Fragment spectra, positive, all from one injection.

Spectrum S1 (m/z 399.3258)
peak_list = {57.0703: (25, "C4H9+"), 69.0701: (18, "C5H9+"), 81.0701: (25, "C6H9+"), 83.0857: (28, "C6H11+"), 93.0701: (9, "C7H9+"), 95.0855: (40, "C7H11+"), 97.1014: (11, "C7H13+"), 105.0700: (12, "C8H9+"), 107.0854: (12, "C8H11+"), 109.1016: (26, "C8H13+"), 121.9662: 41, 123.1171: (21, "C9H15+"), 133.1019: (17, "C10H13+"), 135.1170: (20, "C10H15+"), 144.9823: 58, 145.1014: (28, "C11H13+"), 147.1169: (28, "C11H15+"), 149.1324: (12, "C11H17+"), 159.1171: (25, "C12H15+"), 161.1326: (26, "C12H17+"), 205.1951: (9, "C15H25+"), 241.1956: (10, "C18H25+"), 335.1722: 21, 353.1826: 9, 353.3206: (63, "C26H41+ (CH2O2 lost)"), 363.3057: (10, "C27H39+ (2 H2O lost)"), 381.3151: (46, "C27H41O+ (H2O lost)"), 399.3271: (100, "C27H43O2+ precursor")}
Annotation: The ion is C27H43O2+. RT = 8.3 min

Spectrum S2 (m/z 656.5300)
peak_list = {57.0340: (19, "C3H5O+"), 57.0705: (5, "C4H9+"), 59.0497: (100, "C3H7O+"), 71.0859: (4, "C5H11+"), 80.9483: 6, 87.0441: (7, "C4H7O2+"), 89.0597: 43, 101.0597: (6, "C5H9O2+"), 101.0959: (6, "C6H13O+"), 115.9282: 5, 117.0911: (10, "C6H13O2+"), 133.0863: 24, 134.9241: 6, 175.1323: (5, "C9H19O3+"), 184.1025: 5, 534.5652: 6, 616.1796: 7}
Annotation: Likely formula C34H70O10 ([M+NH4]+, ion C34H74NO10+). Class: Organooxygen compounds. RT = 8.6 min.
Structure candidates for C34H70O10 [M+NH4]+, most likely first: CCCCCCCCCCCCCOCC(C)OCC(C)OCC(C)OCCOCCOCCOCCOCCOCCO, p=0.24; CCCCCCCCCCCCCCCCOCCOCCOCCOCCOCCOCCOCCOCCOCCO, p=0.06; CCCCCCCCCCCCCCOCC(C)OCC(C)OCCOCCOCCOCCOCCOCCOCCO, p=0.05; CCCCCCCCCCCOCC(C)OCC(C)OCC(C)OCC(C)OCC(C)OCCOCCOCCOCCO (in silico), p=0.03; not listed, p=0.62

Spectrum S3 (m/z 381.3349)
peak_list = {55.0548: (8, "C4H7+"), 57.0703: (31, "C4H9+"), 67.0545: (22, "C5H7+"), 69.0703: (13, "C5H9+"), 71.0859: (26, "C5H11+"), 71.9684: 5, 80.9481: 6, 81.0701: (31, "C6H9+"), 83.0856: (24, "C6H11+"), 85.1012: (10, "C6H13+"), 93.0700: (9, "C7H9+"), 95.0858: (46, "C7H11+"), 97.0647: (6, "C6H9O+"), 97.1013: (23, "C7H13+"), 109.1011: (24, "C8H13+"), 111.1174: (9, "C8H15+"), 121.1013: (32, "C9H13+"), 123.1175: (8, "C9H15+"), 129.0482: 9, 135.1171: (9, "C10H15+"), 139.1116: (7, "C9H15O+"), 145.0428: 13, 149.1329: (9, "C11H17+"), 199.7641: 5, 223.0522: 6, 263.8365: 7, 363.3224: 22, 381.3382: (100, "C24H45O3+ precursor")}
Annotation: The ion is C24H45O3+. Class: Fatty Acyls. RT = 8.5 min

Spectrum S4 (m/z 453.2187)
peak_list = {327.0780: (100, "C18H16O4P+"), 339.8524: 4, 369.1248: (65, "C21H22O4P+ (C6H12 lost)"), 379.4495: 3, 411.1720: (42, "C24H28O4P+ (C3H6 lost)"), 412.1752: 5, 439.8075: 3, 453.2190: (14, "C27H34O4P+ precursor")}
Annotation: Likely formula C27H33O4P ([M+H]+, ion C27H34O4P+). RT = 8.6 min.
Structure candidates for C27H33O4P [M+H]+, most likely first: Tris(4-isopropylphenyl) phosphate, CC(C)c1ccc(OP(=O)(Oc2ccc(C(C)C)cc2)Oc2ccc(C(C)C)cc2)cc1, p=0.23; Tris(2-isopropylphenyl) phosphate, CC(C)c1ccccc1OP(=O)(Oc1ccccc1C(C)C)Oc1ccccc1C(C)C, p=0.11; not listed, p=0.66

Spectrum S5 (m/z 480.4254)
peak_list = {57.0704: (23, "C4H9+"), 71.0861: (33, "C5H11+"), 85.1014: (26, "C6H13+"), 89.0599: 100, 104.0302: 4, 133.0859: 46, 177.1125: 7, 239.1493: (15, "C10H23O6+"), 300.7024: 5, 463.4000: (6, "C26H55O6+ (NH3 lost)")}
Annotation: Likely formula C26H54O6 ([M+NH4]+, ion C26H58NO6+). Class: Organooxygen compounds. RT = 8.7 min.
Structure candidates for C26H54O6 [M+NH4]+, most likely first: 2-[2-[2-[2-(2-hexadecoxyethoxy)ethoxy]ethoxy]ethoxy]ethanol, CCCCCCCCCCCCCCCCOCCOCCOCCOCCOCCO, p=0.48; not listed, p=0.52

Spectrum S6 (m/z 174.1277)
peak_list = {50.9491: 1, 57.0701: 1, 59.0495: 1, 62.0157: 1, 88.0214: 3, 92.8994: 1, 93.0446: 1, 106.0645: (1, "C7H8N+ (C5H8 lost)"), 115.0752: 1, 118.0650: (4, "C8H8N+ (C4H8 lost)"), 130.0320: 1, 132.0807: (18, "C9H10N+ (C3H6 lost)"), 133.0755: 5, 133.9292: 5, 134.0710: 5, 144.0804: (1, "C10H10N+ (C2H6 lost)"), 145.0883: 2, 146.0956: (1, "C10H12N+ (C2H4 lost)"), 150.9423: 1, 151.9396: 7, 153.8198: 1, 158.0717: 1, 158.0966: (1, "C11H12N+ (CH4 lost)"), 159.1042: (5, "C11H13N+•"), 174.1276: (100, "C12H16N+ precursor")}
Annotation: Likely formula C12H15N ([M+H]+, ion C12H16N+). RT = 9.5 min.
Structure candidates for C12H15N [M+H]+, most likely first: 2,2,4-Trimethyl-1,2-dihydroquinoline, CC1=CC(C)(C)Nc2ccccc21, p=0.23; not listed, p=0.77

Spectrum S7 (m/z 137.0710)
peak_list = {54.0344: (9, "C3H4N+ (C4H5NO lost)"), 56.0500: (21, "C3H6N+ (C4H3NO lost)"), 68.0498: (13, "C4H6N+ (C3H3NO lost)"), 69.0451: (9, "C3H5N2+ (C4H4O lost)"), 80.0496: (4, "C5H6N+ (C2H3NO lost)"), 82.0653: (4, "C5H8N+ (C2HNO lost)"), 94.0651: (20, "C6H8N+ (HNCO lost)"), 95.0604: (49, "C5H7N2+ (C2H2O lost)"), 96.0443: (15, "C5H6NO+ (C2H3N lost)"), 96.0555: 10, 96.0806: 9, 97.0397: (5, "C4H5N2O+ (C3H4 lost)"), 97.0638: 3, 97.0759: 4, 108.0554: 3, 109.0761: (18, "C6H9N2+ (CO lost)"), 110.0600: (20, "C6H8NO+ (HCN lost)"), 110.0713: 15, 110.0963: 8, 111.0551: (5, "C5H7N2O+ (C2H2 lost)"), 113.0343: 4, 118.0651: 4, 119.0602: (4, "C7H7N2+ (H2O lost)"), 120.0444: (81, "C7H6NO+ (NH3 lost)"), 121.0393: (4, "C6H5N2O+ (CH4 lost)"), 121.0644: 6, 127.0503: 9, 137.0707: (100, "C7H9N2O+ precursor")}
Annotation: The ion is C7H9N2O+. RT = 11.7 min

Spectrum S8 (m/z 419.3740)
peak_list = {57.0704: (25, "C4H9+"), 69.0702: (7, "C5H9+"), 71.0859: (30, "C5H11+"), 80.9480: 3, 81.0700: 4, 83.0855: (6, "C6H11+"), 85.1014: (25, "C6H13+"), 89.0599: 100, 97.1011: (6, "C7H13+"), 107.0702: 4, 133.0861: 34, 151.0965: 4, 177.1119: 6, 195.1225: (12, "C8H19O5+")}
Annotation: Likely formula C24H50O5 ([M+H]+, ion C24H51O5+). Class: Organooxygen compounds. RT = 8.7 min.
Structure candidates for C24H50O5 [M+H]+, most likely first: 2-[2-[2-(2-hexadecoxyethoxy)ethoxy]ethoxy]ethanol, CCCCCCCCCCCCCCCCOCCOCCOCCOCCO, p=0.49; not listed, p=0.51

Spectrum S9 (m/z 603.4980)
peak_list = {59.0497: (16, "C3H7O+"), 79.0826: 3, 87.0443: (42, "C4H7O2+"), 89.0594: 5, 109.1018: 4, 117.0912: 4, 121.0651: (10, "C8H9O+"), 123.8368: 4, 126.9727: 4, 163.0752: (6, "C10H11O2+"), 177.0752: 4, 177.1274: (100, "C12H17O+"), 207.1014: (56, "C12H15O3+"), 219.1383: (8, "C14H19O2+"), 230.1005: 4, 259.7355: 4, 263.1641: (66, "C16H23O3+"), 329.1198: 4, 585.4833: 8, 603.5005: (48, "C38H67O5+ precursor")}
Annotation: C38H67O5+ fits the precursor and fragments; [M+H]+ of C38H66O5. Structure not assigned. RT = 9.4 min

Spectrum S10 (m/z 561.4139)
peak_list = {59.0496: (4, "C3H7O+"), 245.1516: (4, "C14H22NaO2+"), 339.2507: (100, "C18H36NaO4+"), 340.2546: 10, 561.4129: (20, "C32H58NaO6+ precursor")}
Annotation: Likely formula C32H58O6 ([M+Na]+, ion C32H58NaO6+). RT = 8.2 min

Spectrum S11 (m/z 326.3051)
peak_list = {57.0704: (9, "C4H9+"), 71.0858: (7, "C5H11+"), 81.0699: (3, "C6H9+"), 83.0856: (3, "C6H11+"), 85.1014: (5, "C6H13+"), 88.0758: (100, "C4H10NO+"), 95.0856: (4, "C7H11+"), 284.2946: 32, 285.2981: 11, 326.3053: (51, "C20H40NO2+ precursor")}
Annotation: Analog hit: Palmitoylethanolamide | CCCCCCCCCCCCCCCC(=O)NCCO | [M+H]+ | delta +26.0157 | +C2H2. Ion C20H40NO2+, neutral C20H39NO2. Treat the relationship as a lead only. RT = 8.3 min

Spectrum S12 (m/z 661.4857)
peak_list = {59.0496: (20, "C3H7O+"), 84.0546: 2, 89.0599: 3, 117.0911: (3, "C6H13O2+"), 197.2164: 2, 661.4865: (100, "C34H70NaO10+ precursor")}
Annotation: Likely formula C34H70O10 ([M+Na]+, ion C34H70NaO10+). Class: Organooxygen compounds. This ion alone may not settle the call. RT = 8.9 min

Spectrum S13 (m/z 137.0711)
peak_list = {70.9419: 4, 72.0579: 3, 80.0497: (5, "C5H6N+ (C2H3NO lost)"), 94.0650: (25, "C6H8N+ (HNCO lost)"), 95.0859: 4, 96.0809: 4, 111.9887: 4, 120.0443: (100, "C7H6NO+ (NH3 lost)"), 137.0711: (51, "C7H9N2O+ precursor")}
Annotation: The ion is C7H9N2O+. RT = 10.2 min

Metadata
Sample origin: Mus musculus
MS platform: Q Exactive
Study design: Mouse serum metabolomics comparing sleep-deprived mice with controls. Serum was collected at necropsy and analysed by untargeted LC-MS/MS in positive mode.
Extract: methanol-water (4:1)
Strain: C57BL/6N
Method: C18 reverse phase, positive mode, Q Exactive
Treatment: sleep deprivation
Material: serum
Dataset: ONR Primary - plasma
Tags: sleep, GNPS, plasma, metabolomics
Repository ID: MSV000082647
